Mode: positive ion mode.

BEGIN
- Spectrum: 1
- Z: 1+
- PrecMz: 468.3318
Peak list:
67.0549 [158] = C5H7+ / 69.0705 [228] = C5H9+ / 71.0497 [192] = C4H7O+ / 79.0547 [223] = C6H7+ / 81.0704 [497] = C6H9+ / 91.0547 [257] = C7H7+ / 93.0702 [439] = C7H9+ / 95.0493 [167] = C6H7O+
95.0858 [375] = C7H11+ / 105.0701 [473] = C8H9+ / 107.0858 [609] = C8H11+ / 109.0651 [193] = C7H9O+ / 109.1015 [283] = C8H13+ / 119.0857 [488] = C9H11+ / 121.1012 [312] = C9H13+ / 131.0855 [174] = C10H11+
133.1012 [468] = C10H13+ / 135.0803 [149] = C9H11O+ / 135.1168 [253] = C10H15+ / 145.1010 [375] = C11H13+ / 159.1166 [352] = C12H15+ / 161.1324 [131] = C12H17+ / 163.1114 [141] = C11H15O+ / 175.1477 [391] = C13H19+
191.1791 [168] = C14H23+ / 201.1637 [387] = C15H21+ / 219.1740 [1000] = C15H23O+ / 237.1845 [559] = C15H25O2+
END
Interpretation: Composition C26H46NO6+; not identified further. Likely class: Prenol lipids. CE 27.5.

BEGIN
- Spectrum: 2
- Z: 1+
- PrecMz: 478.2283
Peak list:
55.0187 [262] = C3H3O+ / 57.0343 [503] = C3H5O+ / 59.0498 [90] / 61.0292 [200] = C2H5O2+ / 67.0549 [67] / 69.0342 [563] = C4H5O+ / 71.0134 [108] / 73.0291 [556] = C3H5O2+
79.0546 [105] = C6H7+ / 81.0339 [80] = C5H5O+ / 81.0704 [130] = C6H9+ / 85.0290 [1000] = C4H5O2+ / 87.0446 [163] = C4H7O2+ / 91.0547 [76] = C7H7+ / 93.0703 [389] = C7H9+ / 97.0287 [654] = C5H5O2+
99.0440 [79] = C5H7O2+ / 105.0703 [97] = C8H9+ / 107.0858 [133] = C8H11+ / 109.0285 [97] = C6H5O2+ / 111.0442 [89] / 115.0392 [346] = C5H7O3+ / 121.1013 [471] = C9H13+ / 127.0389 [231] = C6H7O3+
133.0495 [352] = C5H9O4+ / 145.0495 [221] = C6H9O4+ / 149.0959 [176] = C10H13O+ / 167.1065 [602] = C10H15O2+
END
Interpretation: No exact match. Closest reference: jasminoside R, CC1=C(C(=O)OC2OC(COC3OC(CO)C(O)C(O)C3O)C(O)C(O)C2O)C(C)(C)CC=C1 ([M+NH4]+ 508.2389), shifted by -30.0106 (-CH2O). (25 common, 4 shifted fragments) Formula C21H32O11, [M+NH4]+. The formula is firmer than the structure. CE 27.5.

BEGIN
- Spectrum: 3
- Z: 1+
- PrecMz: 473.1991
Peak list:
69.0342 [7] / 69.0706 [12] = C5H9+ / 79.0544 [5] / 85.0290 [20] = C4H5O2+ / 100.8886 [5] / 119.0852 [5] / 143.0310 [10] = C4H8NaO4+ / 203.0525 [99] = C6H12NaO6+
221.0386 [5] / 249.1460 [62] = C13H22NaO3+ / 293.1341 [22] / 311.1463 [242] = C14H24NaO6+ (loss of C6H10O5) / 330.1872 [5] / 411.1959 [6] / 458.1109 [5] / 473.1982 [1000] = C20H34NaO11+ precursor
END
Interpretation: Likely formula C20H34O11 ([M+Na]+, ion C20H34NaO11+). CE 27.5.
Candidates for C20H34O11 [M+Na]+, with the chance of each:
  CC(CC=CCC(C)C(CC(=O)O)OC1OC(CO)C(O)C(O)C1O)C(O)CC(=O)O 10%
  other 90%

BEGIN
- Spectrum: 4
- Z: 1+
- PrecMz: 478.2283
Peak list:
55.0187 [217] = C3H3O+ / 57.0343 [455] = C3H5O+ / 59.0499 [77] = C3H7O+ / 61.0292 [158] = C2H5O2+ / 67.0550 [236] = C5H7+ / 69.0342 [475] = C4H5O+ / 71.0133 [87] = C3H3O2+ / 73.0291 [501] = C3H5O2+
79.0547 [120] = C6H7+ / 81.0340 [83] = C5H5O+ / 81.0704 [144] = C6H9+ / 83.0497 [83] = C5H7O+ / 85.0289 [1000] = C4H5O2+ / 87.0447 [98] = C4H7O2+ / 93.0703 [193] = C7H9+ / 95.0859 [111] = C7H11+
97.0288 [581] = C5H5O2+ / 111.0443 [490] = C6H7O2+ / 115.0392 [290] = C5H7O3+ / 121.1013 [373] = C9H13+ / 125.0598 [129] = C7H9O2+ / 127.0389 [184] = C6H7O3+ / 133.0495 [314] = C5H9O4+ / 145.0495 [203] = C6H9O4+
149.0960 [189] = C10H13O+ / 151.0751 [123] = C9H11O2+ / 163.0597 [60] = C6H11O5+ / 167.1065 [542] = C10H15O2+
END
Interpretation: Likely formula C21H32O11 ([M+NH4]+, ion C21H36NO11+). CE 27.5.
Candidates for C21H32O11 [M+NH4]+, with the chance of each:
  CC1(C)C2CC=C(C(=O)OC3OC(COC4OCC(O)C(O)C4O)C(O)C(O)C3O)C1C2 21%
  C=C(C)C1CC=C(C(=O)OC2OC(COC3OCC(O)C(O)C3O)C(O)C(O)C2O)CC1 9%
  other 70%

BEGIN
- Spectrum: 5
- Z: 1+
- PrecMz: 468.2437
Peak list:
55.0186 [25] / 55.0550 [45] = C4H7+ / 57.0342 [52] = C3H5O+ / 59.0499 [23] / 61.0290 [23] / 69.0341 [63] = C4H5O+ / 69.0706 [50] = C5H9+ / 71.0497 [23]
73.0290 [52] / 79.0547 [155] = C6H7+ / 81.0704 [408] = C6H9+ / 83.0496 [78] = C5H7O+ / 85.0289 [127] = C4H5O2+ / 91.0545 [22] = C7H7+ / 93.0702 [394] = C7H9+ / 95.0859 [107] = C7H11+
97.0287 [63] = C5H5O2+ / 97.0650 [24] = C6H9O+ / 105.0701 [31] / 115.0393 [36] = C5H7O3+ / 121.1012 [1000] = C9H13+ / 127.0390 [29] / 133.0495 [27] = C5H9O4+ / 139.1116 [556] = C9H15O+
145.0491 [21]
END
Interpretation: Level 3: related to the [M+NH4]+ ion of a known compound, CC(C=CC1(O)C(C)CC(=O)CC1(C)C)OC1OC(COC2OCC(O)C(O)C2O)C(O)C(O)C1O, with -C4H6O (-70.0419 Da). (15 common, 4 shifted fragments) Likely C20H34O11, observed as [M+NH4]+. The link is tentative. CE 27.5.

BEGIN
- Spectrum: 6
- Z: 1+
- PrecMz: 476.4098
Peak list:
55.0550 [53] = C4H7+ / 57.0708 [31] / 67.0549 [43] = C5H7+ / 69.0706 [160] = C5H9+ / 79.0548 [52] = C6H7+ / 81.0704 [371] = C6H9+ / 91.0546 [104] = C7H7+ / 93.0703 [363] = C7H9+
95.0494 [54] = C6H7O+ / 95.0859 [499] = C7H11+ / 96.8584 [31] / 105.0701 [659] = C8H9+ / 107.0856 [381] = C8H11+ / 109.1014 [359] = C8H13+ / 117.0695 [33] / 119.0855 [751] = C9H11+
121.1010 [426] = C9H13+ / 123.1168 [192] = C9H15+ / 131.0857 [34] / 133.1010 [359] = C10H13+ / 135.1169 [48] = C10H15+ / 147.1167 [628] = C11H15+ / 159.1159 [34] / 161.1319 [227] = C12H17+
163.1482 [140] = C12H19+ / 203.1792 [1000] = C15H23+ / 221.1897 [298] = C15H25O+ / 441.3702 [33]
END
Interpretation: Likely formula C30H50O3 ([M+NH4]+, ion C30H54NO3+). CE 27.5.

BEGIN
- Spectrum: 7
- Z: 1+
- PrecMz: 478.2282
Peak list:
67.0549 [222] = C5H7+ / 69.0341 [91] = C4H5O+ / 79.0547 [91] = C6H7+ / 81.0703 [100] = C6H9+ / 83.0496 [960] = C5H7O+ / 85.0288 [208] = C4H5O2+ / 91.0547 [105] = C7H7+ / 95.0495 [164] = C6H7O+
105.0700 [112] = C8H9+ / 107.0857 [1000] = C8H11+ / 109.1014 [509] = C8H13+ / 111.0443 [132] = C6H7O2+ / 119.0854 [118] = C9H11+ / 123.0805 [150] = C8H11O+ / 125.0961 [537] = C8H13O+ / 135.0803 [210] = C9H11O+
153.0908 [631] = C9H13O2+ / 156.0932 [107] = C12H12+• / 159.0802 [168] = C11H11O+ / 171.1166 [145] = C13H15+ / 175.1108 [108] / 189.1272 [109] = C13H17O+ / 199.1114 [292] = C14H15O+ / 217.1221 [280] = C14H17O2+
235.1324 [661] = C14H19O3+ / 245.1168 [180] = C15H17O3+ / 263.1270 [437] / 281.1375 [170]
END
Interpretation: Likely formula C21H32O11 ([M+NH4]+, ion C21H36NO11+). CE 27.5.

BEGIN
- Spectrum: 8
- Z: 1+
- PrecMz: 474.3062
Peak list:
55.0550 [203] = C4H7+ / 67.0549 [981] = C5H7+ / 69.0706 [241] = C5H9+ / 79.0548 [565] = C6H7+ / 81.0705 [986] = C6H9+ / 83.0496 [113] = C5H7O+ / 91.0547 [575] = C7H7+ / 93.0703 [1000] = C7H9+
95.0496 [208] = C6H7O+ / 95.0859 [382] = C7H11+ / 105.0702 [575] = C8H9+ / 107.0858 [651] = C8H11+ / 109.0650 [118] = C7H9O+ / 109.1016 [204] = C8H13+ / 119.0857 [424] = C9H11+ / 121.1013 [253] = C9H13+
123.1169 [297] = C9H15+ / 131.0855 [191] = C10H11+ / 133.1010 [372] = C10H13+ / 135.0806 [150] = C9H11O+ / 135.1167 [142] = C10H15+ / 145.1010 [111] = C11H13+ / 147.1169 [316] = C11H15+ / 153.0910 [178] = C9H13O2+
171.1169 [152] = C13H15+ / 207.1378 [123] = C13H19O2+ / 217.1950 [136] = C16H25+ / 277.2159 [650] = C18H29O2+ (loss of C6H15NO6)
END
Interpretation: Likely formula C24H40O8 ([M+NH4]+, ion C24H44NO8+). CE 27.5.

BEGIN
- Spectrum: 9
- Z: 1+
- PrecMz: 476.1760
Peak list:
57.0343 [114] = C3H5O+ / 69.0342 [298] = C4H5O+ / 85.0289 [240] = C4H5O2+ / 87.0445 [165] = C4H7O2+ / 91.0546 [43] / 97.0287 [233] = C5H5O2+ / 115.0391 [205] = C5H7O3+ / 119.0492 [173] = C8H7O+
133.0494 [146] = C5H9O4+ / 147.0439 [1000] = C9H7O2+ / 150.0759 [27] = C5H12NO4+ / 161.0597 [21] = C10H9O2+ / 165.0544 [311] = C9H9O3+ / 171.0440 [21] = C11H7O2+ / 189.0543 [64] = C11H9O3+ / 207.0645 [53]
279.0856 [40]
END
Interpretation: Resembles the [M+NH4]+ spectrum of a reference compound (O=C(O)CCc1cc2ccoc2cc1OC1OC(COC2OCC(O)(CO)C2O)C(O)C(O)C1O, m/z 518.1868); the precursor differs by -C2H2O. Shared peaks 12, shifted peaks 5. Formula C20H26O12, [M+NH4]+. Treat the relationship as a lead only. CE 27.5.

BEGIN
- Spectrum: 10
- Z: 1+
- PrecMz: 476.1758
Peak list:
57.0343 [119] = C3H5O+ / 59.0498 [25] = C3H7O+ / 69.0341 [334] = C4H5O+ / 85.0289 [248] = C4H5O2+ / 87.0445 [207] = C4H7O2+ / 91.0545 [33] / 97.0287 [227] = C5H5O2+ / 115.0390 [232] = C5H7O3+
119.0491 [159] = C8H7O+ / 127.0387 [26] = C6H7O3+ / 133.0494 [182] = C5H9O4+ / 137.0593 [24] / 145.0494 [24] = C6H9O4+ / 147.0439 [1000] = C9H7O2+ / 150.0759 [24] = C5H12NO4+ / 161.0602 [22] = C10H9O2+
165.0543 [281] = C9H9O3+ / 189.0545 [48] = C11H9O3+ / 207.0647 [40] = C11H11O4+ / 279.0856 [44] / 279.1212 [28]
END
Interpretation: Level 3: related to the [M+NH4]+ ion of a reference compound, O=C(O)CCc1cc2ccoc2cc1OC1OC(COC2OCC(O)(CO)C2O)C(O)C(O)C1O, with -C2H2O (-42.0106 Da). (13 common, 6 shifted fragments) Ion C20H30NO12+, neutral C20H26O12. Treat the relationship as a lead only. CE 27.5.

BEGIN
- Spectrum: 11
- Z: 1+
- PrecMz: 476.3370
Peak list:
57.0706 [35] / 67.0549 [39] / 71.0861 [38] / 81.0703 [86] = C6H9+ / 91.0546 [65] = C7H7+ / 93.0703 [96] = C7H9+ / 95.0859 [79] = C7H11+ / 105.0702 [330] = C8H9+
107.0858 [75] = C8H11+ / 109.1018 [53] = C8H13+ / 119.0856 [190] = C9H11+ / 121.0649 [88] = C8H9O+ / 121.1012 [40] = C9H13+ / 131.0856 [95] = C10H11+ / 133.1011 [86] = C10H13+ / 135.0806 [73] = C9H11O+
142.0777 [91] / 145.1012 [1000] = C11H13+ / 146.0723 [73] / 147.1167 [67] = C11H15+ / 157.1012 [144] = C12H13+ / 159.1167 [118] = C12H15+ / 161.0959 [380] = C11H13O+ / 163.1479 [38]
175.1116 [440] = C12H15O+ / 201.1636 [480] = C15H21+ / 203.1794 [76] = C15H23+ / 217.1585 [73] = C15H21O+
END
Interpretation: Composition C28H46NO5+; not identified further. CE 27.5.

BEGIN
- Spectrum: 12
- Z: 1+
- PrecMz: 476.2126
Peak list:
55.0186 [260] = C3H3O+ / 57.0343 [405] = C3H5O+ / 59.0497 [57] = C3H7O+ / 61.0291 [216] = C2H5O2+ / 69.0341 [435] = C4H5O+ / 71.0133 [93] = C3H3O2+ / 73.0290 [616] = C3H5O2+ / 81.0340 [95] = C5H5O+
85.0289 [1000] = C4H5O2+ / 87.0445 [68] = C4H7O2+ / 91.0394 [42] = C3H7O3+ / 97.0287 [541] = C5H5O2+ / 99.0443 [42] = C5H7O2+ / 103.0394 [44] = C4H7O3+ / 105.0701 [302] = C8H9+ / 109.0285 [97] = C6H5O2+
109.0649 [35] / 115.0391 [259] = C5H7O3+ / 124.0519 [460] = C7H8O2+• / 127.0389 [198] = C6H7O3+ / 133.0496 [253] = C5H9O4+ / 133.0645 [209] = C9H9O+ / 137.0596 [393] = C8H9O2+ / 145.0495 [238] = C6H9O4+
163.0598 [65] = C6H11O5+ / 165.0908 [673] = C10H13O2+ / 241.0702 [36] / 259.0806 [47]
END
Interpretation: Likely formula C21H30O11 ([M+NH4]+, ion C21H34NO11+). CE 27.5.
Candidates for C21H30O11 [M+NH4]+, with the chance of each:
  Gein, C=CCc1ccc(OC2OC(COC3OCC(O)C(O)C3O)C(O)C(O)C2O)c(OC)c1 44%
  other 56%

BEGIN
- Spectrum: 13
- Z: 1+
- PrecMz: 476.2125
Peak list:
69.0341 [279] = C4H5O+ / 71.0498 [169] = C4H7O+ / 85.0289 [566] = C4H5O2+ / 95.0495 [175] = C6H7O+ / 95.0859 [317] = C7H11+ / 99.0444 [244] = C5H7O2+ / 105.0702 [255] = C8H9+ / 107.0859 [269] = C8H11+
111.0443 [330] = C6H7O2+ / 119.0856 [407] = C9H11+ / 123.0805 [409] = C8H11O+ / 131.0857 [264] = C10H11+ / 135.0802 [248] = C9H11O+ / 139.0386 [166] = C7H7O3+ / 145.1011 [384] = C11H13+ / 156.0931 [226] = C12H12+•
159.1167 [326] = C12H15+ / 171.1165 [321] = C13H15+ / 173.0959 [354] = C12H13O+ / 187.1116 [254] = C13H15O+ / 199.1115 [429] = C14H15O+ / 205.1226 [218] = C13H17O2+ / 215.1066 [382] = C14H15O2+ / 217.1220 [255] = C14H17O2+
233.1170 [253] = C14H17O3+ / 261.1119 [367] = C15H17O4+ / 279.1222 [659] = C15H19O5+ (loss of C6H15NO6) / 297.1327 [1000] = C15H21O6+ (loss of C6H13NO5)
END
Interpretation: Likely formula C21H30O11 ([M+NH4]+, ion C21H34NO11+). CE 27.5.

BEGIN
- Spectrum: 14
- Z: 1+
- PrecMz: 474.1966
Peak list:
85.0290 [48] = C4H5O2+ / 91.0546 [36] / 93.0701 [61] = C7H9+ / 103.0545 [35] / 121.0648 [1000] = C8H9O+ / 277.1064 [27]
END
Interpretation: Level 4: C21H28O11 | [M+NH4]+. CE 27.5.

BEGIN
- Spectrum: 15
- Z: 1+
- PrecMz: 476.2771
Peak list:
55.0551 [168] = C4H7+ / 57.0343 [136] = C3H5O+ / 67.0549 [472] = C5H7+ / 69.0705 [146] = C5H9+ / 79.0548 [251] = C6H7+ / 81.0704 [438] = C6H9+ / 83.0860 [39] / 91.0545 [144] = C7H7+
93.0702 [298] = C7H9+ / 95.0495 [41] = C6H7O+ / 95.0859 [321] = C7H11+ / 97.0649 [26] / 105.0701 [99] = C8H9+ / 107.0857 [116] = C8H11+ / 109.1014 [105] = C8H13+ / 117.0695 [24]
119.0856 [76] = C9H11+ / 121.1012 [99] = C9H13+ / 123.1167 [29] / 131.0854 [46] = C10H11+ / 133.1009 [44] = C10H13+ / 135.1166 [52] = C10H15+ / 145.1013 [42] = C11H13+ / 147.1165 [22]
335.2573 [1000]
END
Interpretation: [M+H]+ of LPE 18:3, C23H42NO7P (rule-based lipid annotation). The chain is known only by its carbons and double bonds. CE 27.5.

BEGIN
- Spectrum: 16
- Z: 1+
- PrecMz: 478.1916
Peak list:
57.0343 [146] = C3H5O+ / 71.0498 [829] = C4H7O+ / 73.0290 [27] = C3H5O2+ / 75.0446 [46] = C3H7O2+ / 83.0496 [81] = C5H7O+ / 85.0289 [1000] = C4H5O2+ / 87.0445 [26] = C4H7O2+ / 97.0288 [40] = C5H5O2+
107.0494 [65] / 111.0442 [49] = C6H7O2+ / 127.0389 [36] = C6H7O3+ / 129.0545 [268] = C6H9O3+ / 131.0490 [31] / 145.0495 [22] = C6H9O4+ / 147.0650 [139] = C6H11O4+ / 153.0544 [24] = C8H9O3+
164.0918 [28] = C6H14NO4+ / 173.0601 [28] / 177.0550 [26] / 219.0658 [25]
END
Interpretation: [M+NH4]+ of C20H28O12; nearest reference COC(=O)c1ccccc1OC1OC(CO)C(O)C(O)C1OC1OC(C)C(O)C(O)C1O, or a close isomer. CE 27.5.

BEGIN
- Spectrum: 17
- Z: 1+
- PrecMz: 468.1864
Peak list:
103.0544 [59] = C8H7+ / 107.0493 [23] / 120.0808 [1000] / 123.0440 [34] / 131.0491 [31] / 166.0860 [247] = C9H12NO2+
END
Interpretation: Formula only (level 4): ion C22H30NO10+; adduct uncertain. CE 27.5.

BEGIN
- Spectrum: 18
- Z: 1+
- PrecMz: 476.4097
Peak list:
55.0550 [52] = C4H7+ / 67.0549 [107] = C5H7+ / 69.0706 [180] = C5H9+ / 79.0549 [105] = C6H7+ / 81.0704 [376] = C6H9+ / 91.0547 [132] = C7H7+ / 93.0705 [252] = C7H9+ / 95.0859 [540] = C7H11+
105.0702 [685] = C8H9+ / 107.0859 [356] = C8H11+ / 109.1014 [322] = C8H13+ / 119.0857 [809] = C9H11+ / 121.1012 [237] = C9H13+ / 123.1169 [186] = C9H15+ / 130.9070 [24] / 133.1010 [437] = C10H13+
133.1727 [28] / 135.1171 [54] = C10H15+ / 145.1012 [101] = C11H13+ / 147.1167 [668] = C11H15+ / 161.1324 [197] = C12H17+ / 163.1482 [38] / 175.1484 [24] / 190.7740 [22]
203.1505 [26] / 203.1793 [1000] = C15H23+ / 221.1890 [53]
END
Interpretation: Likely formula C30H50O3 ([M+NH4]+, ion C30H54NO3+). CE 27.5.

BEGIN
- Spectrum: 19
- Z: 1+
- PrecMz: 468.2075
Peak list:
57.0343 [114] = C3H5O+ / 69.0341 [46] = C4H5O+ / 75.0448 [42] = C3H7O2+ / 79.0548 [40] = C6H7+ / 85.0288 [138] = C4H5O2+ / 91.0546 [126] = C7H7+ / 97.0287 [40] = C5H5O2+ / 107.0493 [83] = C7H7O+
119.0492 [393] = C8H7O+ / 121.0648 [64] = C8H9O+ / 123.0441 [32] / 127.0389 [28] / 135.0439 [153] = C8H7O2+ / 137.0595 [1000] = C8H9O2+ / 147.0439 [702] = C9H7O2+ / 149.0596 [109] = C9H9O2+
151.0753 [53] = C9H11O2+ / 152.0466 [250] = C8H8O3+• / 164.0468 [27] / 165.0544 [67] = C9H9O3+ / 166.0619 [34] / 167.0700 [276] = C9H11O3+ / 175.0749 [43] = C11H11O2+ / 179.0700 [341] = C10H11O3+
197.0802 [59] = C10H13O4+ / 241.1065 [465] = C12H17O5+ / 253.1066 [50] = C13H17O5+ / 271.1174 [141] = C13H19O6+ (loss of C6H15NO6)
END
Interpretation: Likely formula C19H30O12 ([M+NH4]+, ion C19H34NO12+). Likely class: Organooxygen compounds. CE 27.5.

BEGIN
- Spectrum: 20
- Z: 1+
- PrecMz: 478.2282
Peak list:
55.0186 [141] = C3H3O+ / 57.0343 [220] = C3H5O+ / 59.0499 [39] / 61.0292 [87] = C2H5O2+ / 67.0550 [49] / 69.0342 [263] = C4H5O+ / 73.0290 [272] = C3H5O2+ / 79.0547 [79] = C6H7+
81.0340 [44] = C5H5O+ / 81.0703 [60] = C6H9+ / 85.0289 [462] = C4H5O2+ / 91.0547 [45] = C7H7+ / 93.0703 [97] = C7H9+ / 95.0858 [75] = C7H11+ / 97.0287 [299] = C5H5O2+ / 105.0703 [47] = C8H9+
107.0859 [40] = C8H11+ / 111.0444 [107] / 115.0390 [141] = C5H7O3+ / 121.1013 [151] = C9H13+ / 127.0390 [86] = C6H7O3+ / 131.0856 [51] / 133.0496 [161] = C5H9O4+ / 145.0496 [104] = C6H9O4+
149.0959 [181] = C10H13O+ / 151.0755 [48] / 163.0602 [44] = C6H11O5+ / 167.1064 [1000] = C10H15O2+
END
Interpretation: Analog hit: jasminoside R | CC1=C(C(=O)OC2OC(COC3OC(CO)C(O)C(O)C3O)C(O)C(O)C2O)C(C)(C)CC=C1 | [M+NH4]+ | delta -30.0106 | -CH2O. (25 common, 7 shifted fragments) So [M+NH4]+ of C21H32O11. The formula is firmer than the structure. CE 27.5.

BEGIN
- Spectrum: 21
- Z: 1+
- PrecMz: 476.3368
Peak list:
55.0550 [111] = C4H7+ / 67.0549 [176] = C5H7+ / 69.0705 [269] = C5H9+ / 79.0547 [121] = C6H7+ / 81.0704 [401] = C6H9+ / 91.0547 [166] = C7H7+ / 93.0703 [467] = C7H9+ / 95.0495 [139] = C6H7O+
95.0858 [382] = C7H11+ / 105.0702 [895] = C8H9+ / 107.0858 [473] = C8H11+ / 109.1014 [279] = C8H13+ / 117.0701 [134] = C9H9+ / 119.0856 [508] = C9H11+ / 121.0648 [193] = C8H9O+ / 121.1013 [259] = C9H13+
123.1170 [123] = C9H15+ / 131.0857 [190] = C10H11+ / 133.1012 [180] = C10H13+ / 135.0805 [208] = C9H11O+ / 135.1169 [288] = C10H15+ / 139.0754 [124] = C8H11O2+ / 145.1012 [1000] = C11H13+ / 147.1170 [191] = C11H15+
159.1166 [284] = C12H15+ / 191.1792 [163] = C14H23+ / 201.1633 [391] = C15H21+ / 219.1742 [275] = C15H23O+
END
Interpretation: Likely formula C28H42O5 ([M+NH4]+, ion C28H46NO5+). CE 27.5.

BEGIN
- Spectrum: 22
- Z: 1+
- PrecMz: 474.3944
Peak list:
67.0550 [177] = C5H7+ / 69.0706 [203] = C5H9+ / 79.0547 [174] = C6H7+ / 81.0704 [479] = C6H9+ / 91.0547 [354] = C7H7+ / 93.0703 [587] = C7H9+ / 95.0860 [427] = C7H11+ / 105.0702 [1000] = C8H9+
107.0496 [195] = C7H7O+ / 107.0858 [685] = C8H11+ / 109.1016 [289] = C8H13+ / 117.0699 [165] = C9H9+ / 119.0857 [951] = C9H11+ / 121.0649 [533] = C8H9O+ / 121.1013 [344] = C9H13+ / 131.0855 [173] = C10H11+
133.1013 [321] = C10H13+ / 135.0804 [151] = C9H11O+ / 135.1169 [368] = C10H15+ / 145.1012 [480] = C11H13+ / 147.1163 [258] = C11H15+ / 159.1169 [367] = C12H15+ / 161.1324 [219] = C12H17+ / 163.1114 [216] = C11H15O+
201.1642 [281] = C15H21+ / 203.1794 [387] = C15H23+ / 219.1741 [336] = C15H23O+ / 237.1845 [639] = C15H25O2+
END
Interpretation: Likely formula C30H48O3 ([M+NH4]+, ion C30H52NO3+). CE 27.5.

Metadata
Organism listed for the study: Illicium henryi
MS platform: Q Exactive
Project: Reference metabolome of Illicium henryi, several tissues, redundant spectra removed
